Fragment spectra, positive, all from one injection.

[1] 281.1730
++++, above 70% of base peak	109.063 [C7H9O+ (C9H16O3 lost)]
+++, 30-70%	81.069 [C6H9+] 83.048 [C5H7O+ (C11H18O3 lost)] 93.069 [C7H9+ (C9H16O4 lost)] 95.085 [C7H11+ (C9H14O4 lost)] 99.044 [C5H7O2+ (C11H18O2 lost)] 105.068 [C8H9+ (C8H16O4 lost)] 109.095 117.070 [C9H9+ (C7H16O4 lost)] 119.083 131.080 135.089 145.099 149.095 [C10H13O+ (C6H12O3 lost)] 161.091 163.110 [C11H15O+ (C5H10O3 lost)] 191.108 219.139
Annotation: Likely formula C16H24O4 ([M+H]+, ion C16H25O4+). Observed at 17.4 min.
Chance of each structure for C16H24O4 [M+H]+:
- 11% CC1CCCC=CC2CC(O)CC2C(O)C=CC(=O)O1
- 89% none of these

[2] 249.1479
++++, above 70% of base peak	105.070 [C8H9+ (C7H12O3 lost)]
+++, 30-70%	81.070 [C6H9+ (C9H12O3 lost)] 91.055 [C7H7+ (C8H14O3 lost)] 93.069 [C7H9+ (C8H12O3 lost)] 95.085 [C7H11+ (C8H10O3 lost)] 107.084 [C8H11+ (C7H10O3 lost)] 109.064 [C7H9O+ (C8H12O2 lost)] 119.085 [C9H11+ (C6H10O3 lost)] 131.084 133.099 145.099 147.115 [C11H15+ (C4H6O3 lost)] 159.114
++, 10-30%	55.054 [C4H7+ (C11H14O3 lost)] 142.076 143.084 [C11H11+ (C4H10O3 lost)] 157.101 [C12H13+ (C3H8O3 lost)] 175.112 [C12H15O+ (C3H6O2 lost)]
Annotation: Likely formula C15H20O3 ([M+H]+, ion C15H21O3+). Likely class: Prenol lipids. Observed at 17.3 min.

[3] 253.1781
++++, above 70% of base peak	95.084 [C7H11+ (C8H14O3 lost)] 105.069 [C8H9+ (C7H16O3 lost)] 107.085 [C8H11+ (C7H14O3 lost)] 119.085 [C9H11+ (C6H14O3 lost)] 133.100 175.110 [C12H15O+ (C3H10O2 lost)] 234.157
+++, 30-70%	81.070 [C6H9+ (C9H16O3 lost)] 85.066 [C5H9O+ (C10H16O2 lost)] 93.069 [C7H9+ (C8H16O3 lost)] 121.101 137.093 147.115 [C11H15+ (C4H10O3 lost)] 161.096 175.145 188.148 216.144 217.156 [C15H21O+ (2 H2O lost)]
Annotation: The ion is C15H25O3+. Observed at 17.3 min.

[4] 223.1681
++++, above 70% of base peak	77.040 [C6H5+ (C8H18O2 lost)] 78.046
+++, 30-70%	55.054 [C4H7+ (C10H16O2 lost)] 79.055 [C6H7+ (C8H16O2 lost)] 91.054 [C7H7+ (C7H16O2 lost)] 105.032 [C7H5O+ (C7H18O lost)] 105.068 [C8H9+ (C6H14O2 lost)] 134.034
++, 10-30%	67.056 81.069 [C6H9+ (C8H14O2 lost)] 89.038 [C7H5+ (C7H18O2 lost)] 92.058 93.069 [C7H9+ (C7H14O2 lost)] 94.041 106.038 107.048 [C7H7O+ (C7H16O lost)] 133.026 162.027
Annotation: The ion is C14H23O2+. Observed at 17.5 min.

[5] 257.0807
++++, above 70% of base peak	115.054 [C9H7+ (C6H6O4 lost)] 141.069 [C11H9+ (C4H4O4 lost)]
+++, 30-70%	68.997 [C3HO2+ (C12H12O2 lost)] 127.053 [C10H7+ (C5H6O4 lost)] 152.061
++, 10-30%	128.059 142.072 151.054 [C12H7+ (C3H6O4 lost)]
+, below 10%	91.053 [C7H7+ (C8H6O4 lost)] 116.056 153.066 169.062
Annotation: The ion is C15H13O4+. Observed at 18.0 min.

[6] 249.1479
++++, above 70% of base peak	91.054 [C7H7+ (C8H14O3 lost)] 105.069 [C8H9+ (C7H12O3 lost)]
+++, 30-70%	55.055 [C4H7+ (C11H14O3 lost)] 67.055 [C5H7+ (C10H14O3 lost)] 77.038 [C6H5+ (C9H16O3 lost)] 79.055 [C6H7+ (C9H14O3 lost)] 81.070 [C6H9+ (C9H12O3 lost)] 93.070 [C7H9+ (C8H12O3 lost)] 117.068 [C9H9+ (C6H12O3 lost)] 119.086 [C9H11+ (C6H10O3 lost)] 128.061 129.067 142.075
++, 10-30%	92.057 107.084 [C8H11+ (C7H10O3 lost)] 115.052 [C9H7+ (C6H14O3 lost)] 131.081 154.073
Annotation: Likely formula C15H20O3 ([M+H]+, ion C15H21O3+). Observed at 17.7 min.

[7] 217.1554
++++, above 70% of base peak	91.054 [C7H7+ (C8H14O lost)]
+++, 30-70%	77.038 [C6H5+ (C9H16O lost)] 105.070 [C8H9+ (C7H12O lost)] 115.053 [C9H7+ (C6H14O lost)] 128.063 129.067 141.069 142.072
++, 10-30%	55.054 [C4H7+ (C11H14O lost)] 67.054 [C5H7+ (C10H14O lost)] 78.043 79.055 [C6H7+ (C9H14O lost)] 116.061 117.071 119.086 [C9H11+ (C6H10O lost)] 127.049 131.084 145.064 [C10H9O+ (C5H12 lost)]
Annotation: The ion is C15H21O+. Observed at 17.8 min.

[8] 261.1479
++++, above 70% of base peak	91.054 [C7H7+ (C9H14O3 lost)] 153.070
+++, 30-70%	77.039 105.070 [C8H9+ (C8H12O3 lost)] 115.054 [C9H7+ (C7H14O3 lost)] 128.062 129.068 141.068 [C11H9+ (C5H12O3 lost)] 142.077 155.084 [C12H11+ (C4H10O3 lost)] 168.091
++, 10-30%	55.055 [C4H7+] 67.054 [C5H7+ (C11H14O3 lost)] 79.054 [C6H7+ (C10H14O3 lost)] 92.057 117.066 143.084 [C11H11+ (C5H10O3 lost)] 167.084 [C13H11+ (C3H10O3 lost)]
Annotation: Level 3: related to the [M+H-2H2O]+ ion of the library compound, C=C1C(=O)OC2C1CCC(C)C(CCC(=O)O)C2(C)O, with +CH2 (+14.0157 Da). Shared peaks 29, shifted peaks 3. Ion formula C16H21O3+. The link is tentative. Observed at 18.1 min.

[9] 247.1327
++++, above 70% of base peak	247.132 [C15H19O3+ (precursor)]
+++, 30-70%	183.116 [C14H15+ (CH2O2 + H2O lost)]
++, 10-30%	105.070 [C8H9+ (C7H10O3 lost)] 117.069 [C9H9+ (C6H10O3 lost)] 131.085 142.076 143.084 [C11H11+ (C4H8O3 lost)] 145.099 155.085 [C12H11+ (C3H8O3 lost)] 157.099 [C12H13+ (C3H6O3 lost)] 163.074 [C10H11O2+ (C5H8O lost)] 168.092 169.100 [C13H13+ (C2H6O3 lost)] 175.076 [C11H11O2+ (C4H8O lost)] 211.110 [C15H15O+ (2 H2O lost)]
+, below 10%	91.054 [C7H7+ (C8H12O3 lost)] 129.069 159.114
Annotation: The ion is C15H19O3+. Likely class: Prenol lipids. Observed at 17.7 min.

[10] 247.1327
++++, above 70% of base peak	91.054 [C7H7+ (C8H12O3 lost)] 117.069 [C9H9+ (C6H10O3 lost)] 153.069 [C12H9+ (C3H10O3 lost)] 155.084 [C12H11+ (C3H8O3 lost)] 168.092 169.099 [C13H13+ (C2H6O3 lost)] 171.080 [C12H11O+ (C3H8O2 lost)]
+++, 30-70%	79.054 [C6H7+ (C9H12O3 lost)] 105.069 [C8H9+ (C7H10O3 lost)] 128.062 129.068 131.084 141.069 [C11H9+ (C4H10O3 lost)] 142.076 143.084 [C11H11+ (C4H8O3 lost)] 154.077 175.074 [C11H11O2+ (C4H8O lost)] 183.116 [C14H15+ (CH2O2 + H2O lost)]
Annotation: The ion is C15H19O3+. Observed at 17.6 min.

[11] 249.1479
++++, above 70% of base peak	91.054 [C7H7+ (C8H14O3 lost)]
+++, 30-70%	77.039 [C6H5+ (C9H16O3 lost)] 79.054 [C6H7+ (C9H14O3 lost)] 105.069 [C8H9+ (C7H12O3 lost)] 115.053 [C9H7+ (C6H14O3 lost)] 117.069 [C9H9+ (C6H12O3 lost)] 119.084 [C9H11+ (C6H10O3 lost)] 128.061 129.066 130.074 142.075 154.072
++, 10-30%	55.054 [C4H7+ (C11H14O3 lost)] 67.055 [C5H7+ (C10H14O3 lost)] 116.059 141.070 143.082 155.081
Annotation: Likely formula C15H20O3 ([M+H]+, ion C15H21O3+). Observed at 17.6 min.

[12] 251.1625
++++, above 70% of base peak	233.153 [C15H21O2+ (H2O lost)]
+++, 30-70%	105.069 [C8H9+ (C7H14O3 lost)] 131.084 133.099 147.115 [C11H15+ (C4H8O3 lost)] 151.074 [C9H11O2+ (C6H12O lost)] 159.113 175.112 [C12H15O+ (C3H8O2 lost)] 177.090 [C11H13O2+ (C4H10O lost)] 187.147 [C14H19+ (CH2O2 + H2O lost)] 215.142 [C15H19O+ (2 H2O lost)] 251.163 [C15H23O3+ (precursor)]
++, 10-30%	81.070 [C6H9+ (C9H14O3 lost)] 85.065 [C5H9O+ (C10H14O2 lost)] 95.085 [C7H11+ (C8H12O3 lost)] 107.085 [C8H11+ (C7H12O3 lost)] 119.086 [C9H11+ (C6H12O3 lost)] 145.099
Annotation: Likely formula C15H22O3 ([M+H]+, ion C15H23O3+). Observed at 17.3 min.

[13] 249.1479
++++, above 70% of base peak	91.054 [C7H7+ (C8H14O3 lost)] 129.065
+++, 30-70%	55.054 [C4H7+ (C11H14O3 lost)] 77.038 [C6H5+ (C9H16O3 lost)] 79.055 [C6H7+ (C9H14O3 lost)] 105.069 [C8H9+ (C7H12O3 lost)] 115.054 [C9H7+ (C6H14O3 lost)] 117.069 [C9H9+ (C6H12O3 lost)] 128.060 130.074 142.075 154.074 155.082
++, 10-30%	67.055 [C5H7+ (C10H14O3 lost)] 81.070 [C6H9+ (C9H12O3 lost)] 93.069 [C7H9+ (C8H12O3 lost)] 119.084 [C9H11+ (C6H10O3 lost)] 172.082
Annotation: Likely formula C15H20O3 ([M+H]+, ion C15H21O3+). Observed at 17.5 min.

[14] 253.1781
++++, above 70% of base peak	91.054 [C7H7+ (C8H18O3 lost)] 105.070 [C8H9+ (C7H16O3 lost)]
+++, 30-70%	55.054 [C4H7+ (C11H18O3 lost)] 67.055 [C5H7+ (C10H18O3 lost)] 77.039 [C6H5+ (C9H20O3 lost)] 79.055 [C6H7+ (C9H18O3 lost)] 81.069 [C6H9+ (C9H16O3 lost)] 93.069 [C7H9+ (C8H16O3 lost)] 95.085 [C7H11+ (C8H14O3 lost)] 106.073 107.085 [C8H11+ (C7H14O3 lost)] 119.084 [C9H11+ (C6H14O3 lost)]
++, 10-30%	69.034 [C4H5O+ (C11H20O2 lost)] 69.070 [C5H9+ (C10H16O3 lost)] 103.054 [C8H7+ (C7H18O3 lost)] 130.072 131.083 133.099
Annotation: Likely formula C15H24O3 ([M+H]+, ion C15H25O3+). Observed at 17.3 min.

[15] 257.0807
++++, above 70% of base peak	141.069 [C11H9+ (C4H4O4 lost)]
+++, 30-70%	68.998 [C3HO2+ (C12H12O2 lost)]
++, 10-30%	115.054 [C9H7+ (C6H6O4 lost)] 127.053 [C10H7+ (C5H6O4 lost)] 142.072 169.064 [C12H9O+ (C3H4O3 lost)]
+, below 10%	128.060 129.069 151.052 [C12H7+ (C3H6O4 lost)] 152.059 155.048 [C11H7O+ (C4H6O3 lost)] 197.057 257.081 [C15H13O4+ (precursor)]
Annotation: The ion is C15H13O4+. Observed at 18.0 min.

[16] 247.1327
++++, above 70% of base peak	169.100 [C13H13+ (C2H6O3 lost)] 171.080 [C12H11O+ (C3H8O2 lost)]
+++, 30-70%	155.085 [C12H11+ (C3H8O3 lost)] 168.091
++, 10-30%	91.055 [C7H7+ (C8H12O3 lost)] 105.069 [C8H9+ (C7H10O3 lost)] 117.068 [C9H9+ (C6H10O3 lost)] 128.061 129.068 141.069 [C11H9+ (C4H10O3 lost)] 143.086 [C11H11+ (C4H8O3 lost)] 153.068 [C12H9+ (C3H10O3 lost)] 154.076 159.080 [C11H11O+ (C4H8O2 lost)] 161.060 [C10H9O2+ (C5H10O lost)] 170.104 172.084 183.115 [C14H15+ (CH2O2 + H2O lost)]
Annotation: The ion is C15H19O3+. Observed at 17.5 min.

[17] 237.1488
++++, above 70% of base peak	91.054 [C7H7+ (C7H14O3 lost)]
+++, 30-70%	55.055 [C4H7+ (C10H14O3 lost)] 67.054 [C5H7+ (C9H14O3 lost)] 77.040 [C6H5+ (C8H16O3 lost)] 79.054 [C6H7+ (C8H14O3 lost)] 105.069 [C8H9+ (C6H12O3 lost)]
++, 10-30%	65.039 [C5H5+ (C9H16O3 lost)] 81.069 [C6H9+ (C8H12O3 lost)] 93.069 [C7H9+ (C7H12O3 lost)] 107.084 [C8H11+ (C6H10O3 lost)] 115.054 [C9H7+ (C5H14O3 lost)] 116.060 117.070 [C9H9+ (C5H12O3 lost)] 119.084 [C9H11+ (C5H10O3 lost)] 128.061 129.068 130.074 131.083
Annotation: The ion is C14H21O3+. Observed at 17.7 min.

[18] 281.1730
++++, above 70% of base peak	93.071 105.071 [C8H9+ (C8H16O4 lost)] 119.084 [C9H11+ (C7H14O4 lost)] 121.098 131.086 145.099
+++, 30-70%	55.054 [C4H7+] 67.056 71.050 [C4H7O+] 79.053 [C6H7+] 91.056 95.084 [C7H11+ (C9H14O4 lost)] 97.063 [C6H9O+ (C10H16O3 lost)] 107.086 [C8H11+ (C8H14O4 lost)] 117.068 133.101 135.077 157.101
Annotation: Likely formula C16H24O4 ([M+H]+, ion C16H25O4+). Observed at 17.4 min.
Chance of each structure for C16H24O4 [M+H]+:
- 48% CC1CCCC=CC2CC(O)CC2C(O)C=CC(=O)O1
- 3% C=C1C(OC)OC2OC3(C)CCC4C(C)CCC1C24O3
- 49% none of these

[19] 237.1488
++++, above 70% of base peak	67.055 [C5H7+ (C9H14O3 lost)] 105.069 [C8H9+ (C6H12O3 lost)] 107.085 [C8H11+ (C6H10O3 lost)] 109.101 [C8H13+ (C6H8O3 lost)] 121.100
+++, 30-70%	91.054 [C7H7+ (C7H14O3 lost)] 111.043 [C6H7O2+ (C8H14O lost)] 119.084 [C9H11+ (C5H10O3 lost)] 121.063 [C8H9O+ (C6H12O2 lost)] 131.085 133.100 135.080 [C9H11O+ (C5H10O2 lost)] 135.111 145.101 149.093 149.126 159.115 [C12H15+ (C2H6O3 lost)] 177.125 [C12H17O+ (C2H4O2 lost)]
Annotation: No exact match. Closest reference: Walleminone, C=C1CC(O)C(O)C(C)C(=O)CC2C1CC2(C)C ([M+H-H2O]+ 235.1693), shifted by +1.9793 (+O -CH2). 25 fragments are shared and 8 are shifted. Ion formula C14H21O3+. The formula is firmer than the structure. Observed at 17.7 min.

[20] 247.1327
++++, above 70% of base peak	247.132 [C15H19O3+ (precursor)]
+++, 30-70%	169.100 [C13H13+ (C2H6O3 lost)] 183.116 [C14H15+ (CH2O2 + H2O lost)] 211.111 [C15H15O+ (2 H2O lost)]
++, 10-30%	117.070 [C9H9+ (C6H10O3 lost)] 131.084 143.084 [C11H11+ (C4H8O3 lost)] 145.100 155.084 [C12H11+ (C3H8O3 lost)] 157.100 [C12H13+ (C3H6O3 lost)] 159.114 163.074 [C10H11O2+ (C5H8O lost)] 168.092 171.083 175.076 [C11H11O2+ (C4H8O lost)] 187.109 [C13H15O+ (C2H4O2 lost)]
+, below 10%	91.054 [C7H7+ (C8H12O3 lost)] 142.077
Annotation: The ion is C15H19O3+. Observed at 17.6 min.

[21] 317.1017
++++, above 70% of base peak	91.054 [C7H7+] 105.069 [C8H9+]
+++, 30-70%	125.022 [C6H5O3+ (C11H12O3 lost)] 211.074 [C14H11O2+ (C3H6O4 lost)]
++, 10-30%	106.072 183.079 [C13H11O+ (C4H6O5 lost)] 185.043 [C8H9O5+ (C9H8O lost)] 196.048 239.071 [C15H11O3+ (C2H6O3 lost)]
+, below 10%	69.033 [C4H5O+] 92.057 152.061 155.045 168.054 179.050 212.079 224.047 281.077 [C17H13O4+ (2 H2O lost)]
Annotation: Likely formula C17H16O6 ([M+H]+, ion C17H17O6+). Observed at 17.8 min.
Chance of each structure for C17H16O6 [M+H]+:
- 16% 2-[3,5-dihydroxy-4-(3-phenylpropanoyl)phenoxy]acetic acid, O=C(O)COc1cc(O)c(C(=O)CCc2ccccc2)c(O)c1
- 3% COC1=C(OC)C(=O)C(C(=O)CCc2ccccc2)=C(O)C1=O (in silico)
- 81% none of these

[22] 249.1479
++++, above 70% of base peak	91.054 [C7H7+ (C8H14O3 lost)] 105.069 [C8H9+ (C7H12O3 lost)]
+++, 30-70%	55.055 [C4H7+ (C11H14O3 lost)] 67.055 [C5H7+ (C10H14O3 lost)] 79.055 [C6H7+ (C9H14O3 lost)] 81.070 [C6H9+ (C9H12O3 lost)] 93.070 [C7H9+ (C8H12O3 lost)] 95.084 [C7H11+ (C8H10O3 lost)] 107.084 [C8H11+ (C7H10O3 lost)] 117.069 [C9H9+ (C6H12O3 lost)] 119.084 [C9H11+ (C6H10O3 lost)] 129.069 131.084 143.083 145.098 156.087
++, 10-30%	69.071 123.079 [C8H11O+ (C7H10O2 lost)]
Annotation: Likely formula C15H20O3 ([M+H]+, ion C15H21O3+). Observed at 17.7 min.

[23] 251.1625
++++, above 70% of base peak	233.152 [C15H21O2+ (H2O lost)]
+++, 30-70%	105.068 [C8H9+ (C7H14O3 lost)] 133.099 147.116 [C11H15+ (C4H8O3 lost)] 151.075 [C9H11O2+ (C6H12O lost)] 175.112 [C12H15O+ (C3H8O2 lost)] 177.089 [C11H13O2+ (C4H10O lost)] 187.146 [C14H19+ (CH2O2 + H2O lost)] 215.141 [C15H19O+ (2 H2O lost)]
++, 10-30%	81.070 [C6H9+ (C9H14O3 lost)] 95.085 [C7H11+ (C8H12O3 lost)] 99.045 [C5H7O2+ (C10H16O lost)] 107.085 [C8H11+ (C7H12O3 lost)] 119.085 [C9H11+ (C6H12O3 lost)] 131.084 145.101 159.114 251.162 [C15H23O3+ (precursor)]
Annotation: Likely formula C15H22O3 ([M+H]+, ion C15H23O3+). Observed at 17.4 min.

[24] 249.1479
++++, above 70% of base peak	91.054 [C7H7+ (C8H14O3 lost)] 105.069 [C8H9+ (C7H12O3 lost)]
+++, 30-70%	55.055 [C4H7+ (C11H14O3 lost)] 77.039 [C6H5+ (C9H16O3 lost)] 79.054 [C6H7+ (C9H14O3 lost)] 81.070 [C6H9+ (C9H12O3 lost)] 119.084 [C9H11+ (C6H10O3 lost)] 131.085
++, 10-30%	67.055 [C5H7+ (C10H14O3 lost)] 93.070 [C7H9+ (C8H12O3 lost)] 109.064 [C7H9O+ (C8H12O2 lost)] 117.069 [C9H9+ (C6H12O3 lost)] 128.060 129.069 141.068 142.077 143.084 [C11H11+ (C4H10O3 lost)] 145.099
Annotation: Likely formula C15H20O3 ([M+H]+, ion C15H21O3+). Observed at 17.3 min.

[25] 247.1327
++++, above 70% of base peak	247.131 [C15H19O3+ (precursor)]
+++, 30-70%	175.073 [C11H11O2+ (C4H8O lost)] 183.116 [C14H15+ (CH2O2 + H2O lost)]
++, 10-30%	105.071 [C8H9+ (C7H10O3 lost)] 117.068 [C9H9+ (C6H10O3 lost)] 119.083 131.084 142.077 143.084 [C11H11+ (C4H8O3 lost)] 145.099 155.083 157.102 [C12H13+ (C3H6O3 lost)] 159.112 163.074 [C10H11O2+ (C5H8O lost)] 168.091 189.090 [C12H13O2+ (C3H6O lost)] 201.126 [C14H17O+ (CH2O2 lost)] 211.111 [C15H15O+ (2 H2O lost)]
Annotation: The ion is C15H19O3+. Observed at 17.8 min.

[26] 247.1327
++++, above 70% of base peak	169.100 [C13H13+ (C2H6O3 lost)] 211.110 [C15H15O+ (2 H2O lost)]
+++, 30-70%	171.081 [C12H11O+ (C3H8O2 lost)] 183.116 [C14H15+ (CH2O2 + H2O lost)] 247.131 [C15H19O3+ (precursor)]
++, 10-30%	168.091 170.105 187.111 [C13H15O+ (C2H4O2 lost)] 212.116 229.123 [C15H17O2+ (H2O lost)]
+, below 10%	117.069 [C9H9+ (C6H10O3 lost)] 143.085 [C11H11+ (C4H8O3 lost)] 145.100 155.085 [C12H11+ (C3H8O3 lost)] 157.100 [C12H13+ (C3H6O3 lost)] 159.114 193.100 [C15H13+ (3 H2O lost)] 196.088
Annotation: The ion is C15H19O3+. Observed at 17.5 min.

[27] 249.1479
++++, above 70% of base peak	91.054 [C7H7+ (C8H14O3 lost)] 105.070 [C8H9+ (C7H12O3 lost)]
+++, 30-70%	67.054 [C5H7+ (C10H14O3 lost)] 79.054 [C6H7+ (C9H14O3 lost)] 81.069 [C6H9+ (C9H12O3 lost)] 119.084 [C9H11+ (C6H10O3 lost)] 129.070
++, 10-30%	55.056 71.051 77.039 [C6H5+ (C9H16O3 lost)] 93.071 [C7H9+ (C8H12O3 lost)] 115.053 [C9H7+ (C6H14O3 lost)] 117.069 [C9H9+ (C6H12O3 lost)] 128.063 130.076 133.101 142.076 143.083 [C11H11+ (C4H10O3 lost)]
Annotation: Likely formula C15H20O3 ([M+H]+, ion C15H21O3+). Observed at 17.9 min.

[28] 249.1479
++++, above 70% of base peak	91.053 [C7H7+ (C8H14O3 lost)] 105.069 [C8H9+ (C7H12O3 lost)]
+++, 30-70%	55.054 [C4H7+ (C11H14O3 lost)] 67.054 [C5H7+ (C10H14O3 lost)] 93.070 [C7H9+ (C8H12O3 lost)] 107.083 119.083 121.099 131.085 133.101 143.087 145.100
++, 10-30%	79.054 [C6H7+ (C9H14O3 lost)] 81.071 [C6H9+ (C9H12O3 lost)] 83.046 109.063 [C7H9O+ (C8H12O2 lost)] 121.065 [C8H9O+ (C7H12O2 lost)] 147.115 [C11H15+ (C4H6O3 lost)]
Annotation: Likely formula C15H20O3 ([M+H]+, ion C15H21O3+). Observed at 17.9 min.

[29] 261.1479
++++, above 70% of base peak	155.084 [C12H11+ (C4H10O3 lost)] 168.092
+++, 30-70%	91.054 [C7H7+ (C9H14O3 lost)] 105.070 [C8H9+ (C8H12O3 lost)] 129.067 141.070 [C11H9+ (C5H12O3 lost)] 142.077 143.083 153.070 183.115 [C14H15+ (C2H6O3 lost)]
++, 10-30%	79.054 [C6H7+ (C10H14O3 lost)] 92.057 119.084 [C9H11+ (C7H10O3 lost)] 128.061 156.088 157.099 [C12H13+ (C4H8O3 lost)] 169.096 211.113 [C15H15O+ (CH6O2 lost)]
Annotation: The ion is C16H21O3+. Likely class: Prenol lipids. Observed at 18.1 min.

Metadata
Organism: Sarcandra hainanensis
Mass spectrometer: 6520B Q-TOF LC/MS
Material: plant extract
Data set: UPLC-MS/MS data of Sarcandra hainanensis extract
